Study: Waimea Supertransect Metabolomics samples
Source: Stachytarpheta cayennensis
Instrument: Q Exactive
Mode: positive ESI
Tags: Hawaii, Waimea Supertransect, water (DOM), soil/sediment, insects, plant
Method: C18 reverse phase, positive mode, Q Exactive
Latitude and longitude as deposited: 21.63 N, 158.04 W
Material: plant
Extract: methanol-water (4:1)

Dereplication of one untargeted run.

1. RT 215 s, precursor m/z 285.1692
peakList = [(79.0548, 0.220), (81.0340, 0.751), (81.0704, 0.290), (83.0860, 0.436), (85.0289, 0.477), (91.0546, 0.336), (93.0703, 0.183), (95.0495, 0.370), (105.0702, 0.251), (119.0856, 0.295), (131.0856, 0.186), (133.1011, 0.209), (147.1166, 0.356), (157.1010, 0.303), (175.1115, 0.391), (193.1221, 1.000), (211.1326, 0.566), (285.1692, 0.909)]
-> Likely formula C15H24O5 ([M+H]+, ion C15H25O5+).
Candidates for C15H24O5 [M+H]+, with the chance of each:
  O=C(CCCCCCCc1ccco1)OCC(O)CO (in silico), p=0.11
  CCC=CCC1C(=O)CCC1CC(=O)OCC(O)CO, p=0.10
  other, p=0.79
Assigned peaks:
  79.0548 C6H7+
  81.0340 C5H5O+
  81.0704 C6H9+
  83.0860 C6H11+
  85.0289 C4H5O2+
  91.0546 C7H7+ (C8H18O5 lost)
  93.0703 C7H9+ (C8H16O5 lost)
  95.0495 C6H7O+ (C9H18O4 lost)
  105.0702 C8H9+ (C7H16O5 lost)
  119.0856 C9H11+ (C6H14O5 lost)
  131.0856 C10H11+ (C5H14O5 lost)
  133.1011 C10H13+ (C5H12O5 lost)
  147.1166 C11H15+ (C4H10O5 lost)
  157.1010 C12H13+ (C3H12O5 lost)
  175.1115 C12H15O+ (C3H10O4 lost)
  193.1221 C12H17O2+ (C3H8O3 lost)
  211.1326 C12H19O3+ (C3H6O2 lost)
  285.1692 precursor

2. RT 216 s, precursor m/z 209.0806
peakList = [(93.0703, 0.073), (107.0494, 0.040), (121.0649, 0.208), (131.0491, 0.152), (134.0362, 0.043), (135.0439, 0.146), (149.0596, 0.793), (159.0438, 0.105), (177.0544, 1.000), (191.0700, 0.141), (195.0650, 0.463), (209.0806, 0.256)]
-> The ion is C11H13O4+.
Assigned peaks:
  93.0703 C7H9+ (C4H4O4 lost)
  107.0494 C7H7O+ (C4H6O3 lost)
  121.0649 C8H9O+ (C3H4O3 lost)
  131.0491 C9H7O+ (C2H6O3 lost)
  135.0439 C8H7O2+ (C3H6O2 lost)
  149.0596 C9H9O2+ (C2H4O2 lost)
  159.0438 C10H7O2+ (CH6O2 lost)
  177.0544 C10H9O3+ (CH4O lost)
  191.0700 C11H11O3+ (H2O lost)
  195.0650 C10H11O4+ (CH2 lost)
  209.0806 precursor

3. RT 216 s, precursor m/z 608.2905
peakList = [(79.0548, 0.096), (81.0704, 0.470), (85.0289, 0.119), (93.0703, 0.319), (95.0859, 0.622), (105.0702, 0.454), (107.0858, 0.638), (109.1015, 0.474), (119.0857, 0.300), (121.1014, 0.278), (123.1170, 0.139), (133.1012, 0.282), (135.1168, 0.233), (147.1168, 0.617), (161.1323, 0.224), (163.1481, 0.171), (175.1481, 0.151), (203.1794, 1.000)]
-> Likely formula C27H42O14 ([M+NH4]+, ion C27H46NO14+).
Assigned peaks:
  79.0548 C6H7+
  81.0704 C6H9+
  85.0289 C4H5O2+
  93.0703 C7H9+
  95.0859 C7H11+
  105.0702 C8H9+
  107.0858 C8H11+
  109.1015 C8H13+
  119.0857 C9H11+
  121.1014 C9H13+
  123.1170 C9H15+
  133.1012 C10H13+
  135.1168 C10H15+
  147.1168 C11H15+
  161.1323 C12H17+
  163.1481 C12H19+
  175.1481 C13H19+
  203.1794 C15H23+

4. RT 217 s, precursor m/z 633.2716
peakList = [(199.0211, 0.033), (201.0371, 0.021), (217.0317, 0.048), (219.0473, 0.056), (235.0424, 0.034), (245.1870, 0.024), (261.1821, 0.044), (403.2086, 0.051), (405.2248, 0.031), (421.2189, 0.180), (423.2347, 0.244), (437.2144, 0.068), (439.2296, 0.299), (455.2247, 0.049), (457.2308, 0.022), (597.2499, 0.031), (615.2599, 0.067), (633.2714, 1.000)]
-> C33H41F3N2O5P+ fits the precursor and fragments; [M+H]+ of C33H40F3N2O5P. Structure not assigned.
Assigned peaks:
  597.2499 C33H37F3N2O3P+ (2 H2O lost)
  615.2599 C33H39F3N2O4P+ (H2O lost)
  633.2714 precursor

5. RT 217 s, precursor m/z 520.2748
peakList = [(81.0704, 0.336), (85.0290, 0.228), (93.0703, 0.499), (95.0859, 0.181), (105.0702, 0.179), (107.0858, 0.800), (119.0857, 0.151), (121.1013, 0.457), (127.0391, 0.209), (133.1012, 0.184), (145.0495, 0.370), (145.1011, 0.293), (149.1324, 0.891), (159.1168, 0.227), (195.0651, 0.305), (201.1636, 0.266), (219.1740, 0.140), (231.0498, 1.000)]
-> Likely formula C24H38O11 ([M+NH4]+, ion C24H42NO11+).
Assigned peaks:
  81.0704 C6H9+
  85.0290 C4H5O2+
  93.0703 C7H9+
  95.0859 C7H11+
  105.0702 C8H9+
  107.0858 C8H11+
  119.0857 C9H11+
  121.1013 C9H13+
  127.0391 C6H7O3+
  133.1012 C10H13+
  145.0495 C6H9O4+
  145.1011 C11H13+
  149.1324 C11H17+
  159.1168 C12H15+
  195.0651 C10H11O4+
  201.1636 C15H21+
  219.1740 C15H23O+
  231.0498 C9H11O7+

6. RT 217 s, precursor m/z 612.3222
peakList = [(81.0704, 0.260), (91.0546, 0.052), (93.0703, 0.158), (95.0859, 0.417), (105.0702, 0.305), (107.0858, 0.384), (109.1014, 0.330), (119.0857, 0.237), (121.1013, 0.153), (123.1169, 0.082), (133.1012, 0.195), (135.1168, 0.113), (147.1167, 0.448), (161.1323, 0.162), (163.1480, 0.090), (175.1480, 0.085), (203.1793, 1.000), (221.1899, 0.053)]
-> Likely formula C27H46O14 ([M+NH4]+, ion C27H50NO14+).
Assigned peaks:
  81.0704 C6H9+
  91.0546 C7H7+
  93.0703 C7H9+
  95.0859 C7H11+
  105.0702 C8H9+
  107.0858 C8H11+
  109.1014 C8H13+
  119.0857 C9H11+
  121.1013 C9H13+
  123.1169 C9H15+
  133.1012 C10H13+
  135.1168 C10H15+
  147.1167 C11H15+
  161.1323 C12H17+
  163.1480 C12H19+
  175.1480 C13H19+
  203.1793 C15H23+
  221.1899 C15H25O+

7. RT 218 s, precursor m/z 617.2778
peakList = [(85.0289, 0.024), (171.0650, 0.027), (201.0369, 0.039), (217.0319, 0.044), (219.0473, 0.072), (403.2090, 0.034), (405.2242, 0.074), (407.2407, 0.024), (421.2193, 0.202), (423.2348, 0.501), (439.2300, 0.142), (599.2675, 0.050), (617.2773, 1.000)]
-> Likely formula C27H46O14 ([M+Na]+, ion C27H46NaO14+).
Assigned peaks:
  85.0289 C4H5O2+
  171.0650 C8H11O4+
  201.0369 C6H10NaO6+
  217.0319 C6H10NaO7+
  219.0473 C6H12NaO7+
  403.2090 C21H32NaO6+
  405.2242 C21H34NaO6+
  407.2407 C21H36NaO6+
  421.2193 C21H34NaO7+ (C6H12O7 lost)
  423.2348 C21H36NaO7+ (C6H10O7 lost)
  439.2300 C21H36NaO8+ (C6H10O6 lost)
  599.2675 C27H44NaO13+ (H2O lost)
  617.2773 precursor

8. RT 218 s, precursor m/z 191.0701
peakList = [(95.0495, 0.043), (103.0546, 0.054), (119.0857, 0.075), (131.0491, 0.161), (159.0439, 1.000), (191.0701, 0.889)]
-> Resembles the [M+H-H2O]+ spectrum of Sinapyl alcohol (COc1cc(C=CCO)cc(OC)c1O, m/z 193.0859); the precursor differs by -H2. That gives C11H11O3+. The formula is firmer than the structure.
Assigned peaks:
  95.0495 C6H7O+ (C5H4O2 lost)
  103.0546 C8H7+ (C3H4O3 lost)
  119.0857 C9H11+ (C2O3 lost)
  131.0491 C9H7O+ (C2H4O2 lost)
  159.0439 C10H7O2+ (CH4O lost)
  191.0701 precursor

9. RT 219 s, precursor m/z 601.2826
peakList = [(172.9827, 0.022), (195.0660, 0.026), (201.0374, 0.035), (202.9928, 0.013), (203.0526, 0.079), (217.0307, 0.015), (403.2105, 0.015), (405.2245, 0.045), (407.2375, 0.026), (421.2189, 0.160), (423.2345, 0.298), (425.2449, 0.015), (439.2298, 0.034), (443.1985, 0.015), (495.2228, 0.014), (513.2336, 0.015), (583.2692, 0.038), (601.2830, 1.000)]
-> Likely formula C27H46O13 ([M+Na]+, ion C27H46NaO13+).
Assigned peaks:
  195.0660 C10H11O4+
  201.0374 C6H10NaO6+
  203.0526 C6H12NaO6+
  403.2105 C21H32NaO6+ (C6H14O7 lost)
  405.2245 C21H34NaO6+ (C6H12O7 lost)
  421.2189 C21H34NaO7+ (C6H12O6 lost)
  423.2345 C21H36NaO7+ (C6H10O6 lost)
  439.2298 C21H36NaO8+ (C6H10O5 lost)
  495.2228 C25H35O10+ (C2H11NaO3 lost)
  513.2336 C25H37O11+ (C2H9NaO2 lost)
  601.2830 precursor

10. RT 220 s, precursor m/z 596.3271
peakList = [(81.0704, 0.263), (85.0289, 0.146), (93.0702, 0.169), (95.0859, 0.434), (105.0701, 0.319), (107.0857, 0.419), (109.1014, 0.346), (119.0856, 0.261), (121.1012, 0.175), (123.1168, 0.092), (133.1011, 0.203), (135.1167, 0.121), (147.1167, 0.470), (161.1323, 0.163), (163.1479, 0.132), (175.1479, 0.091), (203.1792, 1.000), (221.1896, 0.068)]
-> Likely formula C27H46O13 ([M+NH4]+, ion C27H50NO13+).
Assigned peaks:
  81.0704 C6H9+
  85.0289 C4H5O2+
  93.0702 C7H9+
  95.0859 C7H11+
  105.0701 C8H9+
  107.0857 C8H11+
  109.1014 C8H13+
  119.0856 C9H11+
  121.1012 C9H13+
  123.1168 C9H15+
  133.1011 C10H13+
  135.1167 C10H15+
  147.1167 C11H15+
  161.1323 C12H17+
  163.1479 C12H19+
  175.1479 C13H19+
  203.1792 C15H23+
  221.1896 C15H25O+

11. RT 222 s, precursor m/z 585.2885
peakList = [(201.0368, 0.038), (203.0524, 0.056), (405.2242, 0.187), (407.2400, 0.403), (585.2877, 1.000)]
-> Likely formula C27H46O12 ([M+Na]+, ion C27H46NaO12+).
Assigned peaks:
  201.0368 C6H10NaO6+
  203.0524 C6H12NaO6+
  405.2242 C21H34NaO6+ (C6H12O6 lost)
  407.2400 C21H36NaO6+ (C6H10O6 lost)
  585.2877 precursor

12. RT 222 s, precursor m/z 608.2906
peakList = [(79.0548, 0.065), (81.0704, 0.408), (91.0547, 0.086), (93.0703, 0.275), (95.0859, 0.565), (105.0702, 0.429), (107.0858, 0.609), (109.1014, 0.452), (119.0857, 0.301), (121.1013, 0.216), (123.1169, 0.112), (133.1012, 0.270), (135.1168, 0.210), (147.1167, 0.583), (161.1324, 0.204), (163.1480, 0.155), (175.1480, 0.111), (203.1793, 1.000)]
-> Likely formula C27H42O14 ([M+NH4]+, ion C27H46NO14+).
Assigned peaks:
  79.0548 C6H7+
  81.0704 C6H9+
  91.0547 C7H7+
  93.0703 C7H9+
  95.0859 C7H11+
  105.0702 C8H9+
  107.0858 C8H11+
  109.1014 C8H13+
  119.0857 C9H11+
  121.1013 C9H13+
  123.1169 C9H15+
  133.1012 C10H13+
  135.1168 C10H15+
  147.1167 C11H15+
  161.1324 C12H17+
  163.1480 C12H19+
  175.1480 C13H19+
  203.1793 C15H23+

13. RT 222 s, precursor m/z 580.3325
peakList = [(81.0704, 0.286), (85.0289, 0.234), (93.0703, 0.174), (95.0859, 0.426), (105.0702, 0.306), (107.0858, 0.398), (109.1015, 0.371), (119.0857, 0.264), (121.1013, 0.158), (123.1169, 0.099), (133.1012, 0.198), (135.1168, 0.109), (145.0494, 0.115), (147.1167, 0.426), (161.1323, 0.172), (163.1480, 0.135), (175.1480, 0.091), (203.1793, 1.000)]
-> Likely formula C27H46O12 ([M+NH4]+, ion C27H50NO12+). Class: Prenol lipids.
Assigned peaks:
  81.0704 C6H9+
  85.0289 C4H5O2+
  93.0703 C7H9+
  95.0859 C7H11+
  105.0702 C8H9+
  107.0858 C8H11+
  109.1015 C8H13+
  119.0857 C9H11+
  121.1013 C9H13+
  123.1169 C9H15+
  133.1012 C10H13+
  135.1168 C10H15+
  145.0494 C6H9O4+
  147.1167 C11H15+
  161.1323 C12H17+
  163.1480 C12H19+
  175.1480 C13H19+
  203.1793 C15H23+

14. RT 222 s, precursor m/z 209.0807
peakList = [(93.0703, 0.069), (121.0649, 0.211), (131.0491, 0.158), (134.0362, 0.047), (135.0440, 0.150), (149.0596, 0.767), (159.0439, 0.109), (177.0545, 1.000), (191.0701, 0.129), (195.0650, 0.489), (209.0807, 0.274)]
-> The ion is C11H13O4+.
Assigned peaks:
  93.0703 C7H9+ (C4H4O4 lost)
  121.0649 C8H9O+ (C3H4O3 lost)
  131.0491 C9H7O+ (C2H6O3 lost)
  135.0440 C8H7O2+ (C3H6O2 lost)
  149.0596 C9H9O2+ (C2H4O2 lost)
  159.0439 C10H7O2+ (CH6O2 lost)
  177.0545 C10H9O3+ (CH4O lost)
  191.0701 C11H11O3+ (H2O lost)
  195.0650 C10H11O4+ (CH2 lost)
  209.0807 precursor

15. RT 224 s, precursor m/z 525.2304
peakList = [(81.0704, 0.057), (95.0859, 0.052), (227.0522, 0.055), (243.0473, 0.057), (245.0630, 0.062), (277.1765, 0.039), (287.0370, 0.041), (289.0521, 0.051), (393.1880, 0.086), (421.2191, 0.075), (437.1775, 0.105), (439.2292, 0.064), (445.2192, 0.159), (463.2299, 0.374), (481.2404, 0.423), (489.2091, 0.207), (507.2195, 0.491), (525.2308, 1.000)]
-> Likely formula C24H38O11 ([M+Na]+, ion C24H38NaO11+).
Assigned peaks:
  81.0704 C6H9+
  95.0859 C7H11+
  227.0522 C8H12NaO6+
  243.0473 C8H12NaO7+
  245.0630 C8H14NaO7+
  287.0370 C9H12NaO9+
  393.1880 C19H30NaO7+ (C5H8O4 lost)
  421.2191 C21H34NaO7+ (C3H4O4 lost)
  437.1775 C20H30NaO9+ (C4H8O2 lost)
  445.2192 C23H34NaO7+ (CH4O4 lost)
  463.2299 C23H36NaO8+ (CH2O3 lost)
  481.2404 C23H38NaO9+ (CO2 lost)
  507.2195 C24H36NaO10+ (H2O lost)
  525.2308 precursor

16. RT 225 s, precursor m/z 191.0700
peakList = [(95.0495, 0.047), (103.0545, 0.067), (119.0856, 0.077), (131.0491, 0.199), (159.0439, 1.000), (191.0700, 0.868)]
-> The ion is C11H11O3+.
Assigned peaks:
  95.0495 C6H7O+ (C5H4O2 lost)
  103.0545 C8H7+ (C3H4O3 lost)
  119.0856 C9H11+ (C2O3 lost)
  131.0491 C9H7O+ (C2H4O2 lost)
  159.0439 C10H7O2+ (CH4O lost)
  191.0700 precursor

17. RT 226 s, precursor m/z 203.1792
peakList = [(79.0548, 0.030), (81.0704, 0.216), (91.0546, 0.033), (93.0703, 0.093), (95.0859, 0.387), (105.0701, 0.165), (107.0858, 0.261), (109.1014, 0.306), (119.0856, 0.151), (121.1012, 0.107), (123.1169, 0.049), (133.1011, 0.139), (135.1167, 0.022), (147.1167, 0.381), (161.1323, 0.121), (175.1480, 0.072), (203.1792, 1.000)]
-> The ion is C15H23+.
Assigned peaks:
  79.0548 C6H7+ (C9H16 lost)
  81.0704 C6H9+ (C9H14 lost)
  91.0546 C7H7+ (C8H16 lost)
  93.0703 C7H9+ (C8H14 lost)
  95.0859 C7H11+ (C8H12 lost)
  105.0701 C8H9+ (C7H14 lost)
  107.0858 C8H11+ (C7H12 lost)
  109.1014 C8H13+ (C7H10 lost)
  119.0856 C9H11+ (C6H12 lost)
  121.1012 C9H13+ (C6H10 lost)
  123.1169 C9H15+ (C6H8 lost)
  133.1011 C10H13+ (C5H10 lost)
  135.1167 C10H15+ (C5H8 lost)
  147.1167 C11H15+ (C4H8 lost)
  161.1323 C12H17+ (C3H6 lost)
  175.1480 C13H19+ (C2H4 lost)
  203.1792 precursor

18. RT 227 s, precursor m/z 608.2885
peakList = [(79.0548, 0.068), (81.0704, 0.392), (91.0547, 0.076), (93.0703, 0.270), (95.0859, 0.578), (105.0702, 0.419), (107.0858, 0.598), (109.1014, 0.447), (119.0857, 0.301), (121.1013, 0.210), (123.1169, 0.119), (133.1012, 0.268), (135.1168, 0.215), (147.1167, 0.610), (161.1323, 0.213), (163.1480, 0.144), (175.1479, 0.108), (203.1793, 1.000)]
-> Likely formula C27H42O14 ([M+NH4]+, ion C27H46NO14+).
Assigned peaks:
  79.0548 C6H7+
  81.0704 C6H9+
  91.0547 C7H7+
  93.0703 C7H9+
  95.0859 C7H11+
  105.0702 C8H9+
  107.0858 C8H11+
  109.1014 C8H13+
  119.0857 C9H11+
  121.1013 C9H13+
  123.1169 C9H15+
  133.1012 C10H13+
  135.1168 C10H15+
  147.1167 C11H15+
  161.1323 C12H17+
  163.1480 C12H19+
  175.1479 C13H19+
  203.1793 C15H23+

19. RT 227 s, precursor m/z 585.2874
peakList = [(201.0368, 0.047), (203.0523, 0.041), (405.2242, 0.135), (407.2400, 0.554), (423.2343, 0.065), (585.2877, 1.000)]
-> Likely formula C27H46O12 ([M+Na]+, ion C27H46NaO12+). Class: Prenol lipids.
Assigned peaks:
  201.0368 C6H10NaO6+
  203.0523 C6H12NaO6+
  405.2242 C21H34NaO6+ (C6H12O6 lost)
  407.2400 C21H36NaO6+ (C6H10O6 lost)
  585.2877 precursor

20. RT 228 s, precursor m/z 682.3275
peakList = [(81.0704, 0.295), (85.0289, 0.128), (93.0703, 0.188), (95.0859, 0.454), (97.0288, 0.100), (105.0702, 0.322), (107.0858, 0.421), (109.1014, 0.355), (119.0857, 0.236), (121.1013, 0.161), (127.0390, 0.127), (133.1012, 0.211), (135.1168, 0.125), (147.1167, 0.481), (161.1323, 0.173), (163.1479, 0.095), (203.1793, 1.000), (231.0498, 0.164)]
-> Likely formula C30H48O16 ([M+NH4]+, ion C30H52NO16+).
Assigned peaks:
  81.0704 C6H9+
  85.0289 C4H5O2+
  93.0703 C7H9+
  95.0859 C7H11+
  97.0288 C5H5O2+
  105.0702 C8H9+
  107.0858 C8H11+
  109.1014 C8H13+
  119.0857 C9H11+
  121.1013 C9H13+
  127.0390 C6H7O3+
  133.1012 C10H13+
  135.1168 C10H15+
  147.1167 C11H15+
  161.1323 C12H17+
  163.1479 C12H19+
  203.1793 C15H23+
  231.0498 C9H11O7+

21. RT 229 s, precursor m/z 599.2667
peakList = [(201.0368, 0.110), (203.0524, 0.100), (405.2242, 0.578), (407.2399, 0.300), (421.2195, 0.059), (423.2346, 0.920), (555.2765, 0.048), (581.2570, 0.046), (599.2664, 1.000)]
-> Likely formula C27H44O13 ([M+Na]+, ion C27H44NaO13+).
Assigned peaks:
  201.0368 C6H10NaO6+
  203.0524 C6H12NaO6+
  405.2242 C21H34NaO6+ (C6H10O7 lost)
  407.2399 C21H36NaO6+ (C6H8O7 lost)
  421.2195 C21H34NaO7+ (C6H10O6 lost)
  423.2346 C21H36NaO7+ (C6H8O6 lost)
  581.2570 C27H42NaO12+ (H2O lost)
  599.2664 precursor

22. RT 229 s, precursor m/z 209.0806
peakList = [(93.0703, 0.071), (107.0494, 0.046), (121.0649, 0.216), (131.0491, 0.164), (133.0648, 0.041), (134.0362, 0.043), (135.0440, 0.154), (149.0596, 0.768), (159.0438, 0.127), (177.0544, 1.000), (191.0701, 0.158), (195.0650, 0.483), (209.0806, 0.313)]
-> The ion is C11H13O4+.
Assigned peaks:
  93.0703 C7H9+ (C4H4O4 lost)
  107.0494 C7H7O+ (C4H6O3 lost)
  121.0649 C8H9O+ (C3H4O3 lost)
  131.0491 C9H7O+ (C2H6O3 lost)
  133.0648 C9H9O+ (C2H4O3 lost)
  135.0440 C8H7O2+ (C3H6O2 lost)
  149.0596 C9H9O2+ (C2H4O2 lost)
  159.0438 C10H7O2+ (CH6O2 lost)
  177.0544 C10H9O3+ (CH4O lost)
  191.0701 C11H11O3+ (H2O lost)
  195.0650 C10H11O4+ (CH2 lost)
  209.0806 precursor

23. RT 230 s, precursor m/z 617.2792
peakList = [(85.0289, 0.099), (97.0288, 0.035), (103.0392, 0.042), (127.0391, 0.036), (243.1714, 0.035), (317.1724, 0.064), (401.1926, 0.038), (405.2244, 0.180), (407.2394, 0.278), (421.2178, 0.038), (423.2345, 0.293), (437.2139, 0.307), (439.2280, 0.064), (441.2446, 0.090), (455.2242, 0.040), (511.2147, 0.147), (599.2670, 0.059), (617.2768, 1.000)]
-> Likely formula C27H46O14 ([M+Na]+, ion C27H46NaO14+).
Assigned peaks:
  85.0289 C4H5O2+
  97.0288 C5H5O2+
  103.0392 C4H7O3+
  127.0391 C6H7O3+
  243.1714 C15H24NaO+
  317.1724 C17H26NaO4+
  405.2244 C21H34NaO6+
  437.2139 C21H34NaO8+ (C6H12O6 lost)
  511.2147 C23H36NaO11+ (C4H10O3 lost)
  599.2670 C27H44NaO13+ (H2O lost)
  617.2768 precursor

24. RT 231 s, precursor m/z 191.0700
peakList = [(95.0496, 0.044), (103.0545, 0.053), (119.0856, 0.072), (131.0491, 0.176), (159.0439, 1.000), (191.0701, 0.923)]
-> Level 3: related to the [M+H-H2O]+ ion of Sinapyl alcohol, COc1cc(C=CCO)cc(OC)c1O, with -H2 (-2.0157 Da). That gives C11H11O3+. Treat the relationship as a lead only. Possibly an in-source product of 22.
Assigned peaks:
  95.0496 C6H7O+ (C5H4O2 lost)
  103.0545 C8H7+ (C3H4O3 lost)
  119.0856 C9H11+ (C2O3 lost)
  131.0491 C9H7O+ (C2H4O2 lost)
  159.0439 C10H7O2+ (CH4O lost)
  191.0701 precursor

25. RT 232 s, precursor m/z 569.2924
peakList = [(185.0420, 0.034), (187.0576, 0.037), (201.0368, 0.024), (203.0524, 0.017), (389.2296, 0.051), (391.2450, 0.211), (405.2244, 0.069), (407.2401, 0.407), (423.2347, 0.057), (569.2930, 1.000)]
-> Likely formula C27H46O11 ([M+Na]+, ion C27H46NaO11+).
Assigned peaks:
  185.0420 C6H10NaO5+
  187.0576 C6H12NaO5+
  201.0368 C6H10NaO6+
  203.0524 C6H12NaO6+
  389.2296 C21H34NaO5+ (C6H12O6 lost)
  391.2450 C21H36NaO5+ (C6H10O6 lost)
  405.2244 C21H34NaO6+ (C6H12O5 lost)
  407.2401 C21H36NaO6+ (C6H10O5 lost)
  423.2347 C21H36NaO7+ (C6H10O4 lost)
  569.2930 precursor

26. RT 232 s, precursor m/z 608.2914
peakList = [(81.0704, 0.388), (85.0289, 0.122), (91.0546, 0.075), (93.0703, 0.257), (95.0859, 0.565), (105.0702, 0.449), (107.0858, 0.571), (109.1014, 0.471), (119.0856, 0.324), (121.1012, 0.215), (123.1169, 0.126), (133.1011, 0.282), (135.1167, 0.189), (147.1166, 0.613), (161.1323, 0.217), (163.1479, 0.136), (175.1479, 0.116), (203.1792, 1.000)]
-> Likely formula C27H42O14 ([M+NH4]+, ion C27H46NO14+).
Assigned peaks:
  81.0704 C6H9+
  85.0289 C4H5O2+
  91.0546 C7H7+
  93.0703 C7H9+
  95.0859 C7H11+
  105.0702 C8H9+
  107.0858 C8H11+
  109.1014 C8H13+
  119.0856 C9H11+
  121.1012 C9H13+
  123.1169 C9H15+
  133.1011 C10H13+
  135.1167 C10H15+
  147.1166 C11H15+
  161.1323 C12H17+
  163.1479 C12H19+
  175.1479 C13H19+
  203.1792 C15H23+

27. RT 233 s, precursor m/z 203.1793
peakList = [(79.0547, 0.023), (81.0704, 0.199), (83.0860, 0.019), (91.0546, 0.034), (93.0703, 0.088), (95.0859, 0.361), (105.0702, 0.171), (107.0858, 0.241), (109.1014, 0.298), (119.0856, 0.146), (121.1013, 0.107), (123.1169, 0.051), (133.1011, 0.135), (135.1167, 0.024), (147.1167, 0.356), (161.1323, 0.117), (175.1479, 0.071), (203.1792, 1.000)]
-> The ion is C15H23+.
Assigned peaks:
  79.0547 C6H7+ (C9H16 lost)
  81.0704 C6H9+ (C9H14 lost)
  83.0860 C6H11+ (C9H12 lost)
  91.0546 C7H7+ (C8H16 lost)
  93.0703 C7H9+ (C8H14 lost)
  95.0859 C7H11+ (C8H12 lost)
  105.0702 C8H9+ (C7H14 lost)
  107.0858 C8H11+ (C7H12 lost)
  109.1014 C8H13+ (C7H10 lost)
  119.0856 C9H11+ (C6H12 lost)
  121.1013 C9H13+ (C6H10 lost)
  123.1169 C9H15+ (C6H8 lost)
  133.1011 C10H13+ (C5H10 lost)
  135.1167 C10H15+ (C5H8 lost)
  147.1167 C11H15+ (C4H8 lost)
  161.1323 C12H17+ (C3H6 lost)
  175.1479 C13H19+ (C2H4 lost)
  203.1792 precursor

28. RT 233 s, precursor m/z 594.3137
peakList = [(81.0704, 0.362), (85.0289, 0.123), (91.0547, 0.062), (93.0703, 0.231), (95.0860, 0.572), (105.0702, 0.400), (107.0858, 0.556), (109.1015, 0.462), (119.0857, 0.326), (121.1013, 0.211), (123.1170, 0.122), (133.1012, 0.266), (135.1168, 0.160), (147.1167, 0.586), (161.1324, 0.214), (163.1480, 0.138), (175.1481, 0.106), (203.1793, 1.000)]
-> Likely formula C27H44O13 ([M+NH4]+, ion C27H48NO13+).
Assigned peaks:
  81.0704 C6H9+
  85.0289 C4H5O2+
  91.0547 C7H7+
  93.0703 C7H9+
  95.0860 C7H11+
  105.0702 C8H9+
  107.0858 C8H11+
  109.1015 C8H13+
  119.0857 C9H11+
  121.1013 C9H13+
  123.1170 C9H15+
  133.1012 C10H13+
  135.1168 C10H15+
  147.1167 C11H15+
  161.1324 C12H17+
  163.1480 C12H19+
  175.1481 C13H19+
  203.1793 C15H23+

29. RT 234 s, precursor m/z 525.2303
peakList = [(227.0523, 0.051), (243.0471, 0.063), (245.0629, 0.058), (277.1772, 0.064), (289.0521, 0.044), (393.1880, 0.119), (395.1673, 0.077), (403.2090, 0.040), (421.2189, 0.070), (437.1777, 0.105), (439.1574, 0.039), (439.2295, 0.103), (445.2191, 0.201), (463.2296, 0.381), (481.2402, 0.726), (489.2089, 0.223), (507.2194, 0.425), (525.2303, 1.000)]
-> Likely formula C24H38O11 ([M+Na]+, ion C24H38NaO11+).
Assigned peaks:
  227.0523 C8H12NaO6+
  243.0471 C8H12NaO7+
  245.0629 C8H14NaO7+
  277.1772 C15H26NaO3+
  393.1880 C19H30NaO7+ (C5H8O4 lost)
  395.1673 C18H28NaO8+ (C6H10O3 lost)
  403.2090 C21H32NaO6+ (C3H6O5 lost)
  421.2189 C21H34NaO7+ (C3H4O4 lost)
  437.1777 C20H30NaO9+ (C4H8O2 lost)
  439.1574 C19H28NaO10+ (C5H10O lost)
  439.2295 C21H36NaO8+ (C3H2O3 lost)
  445.2191 C23H34NaO7+ (CH4O4 lost)
  463.2296 C23H36NaO8+ (CH2O3 lost)
  481.2402 C23H38NaO9+ (CO2 lost)
  507.2194 C24H36NaO10+ (H2O lost)
  525.2303 precursor
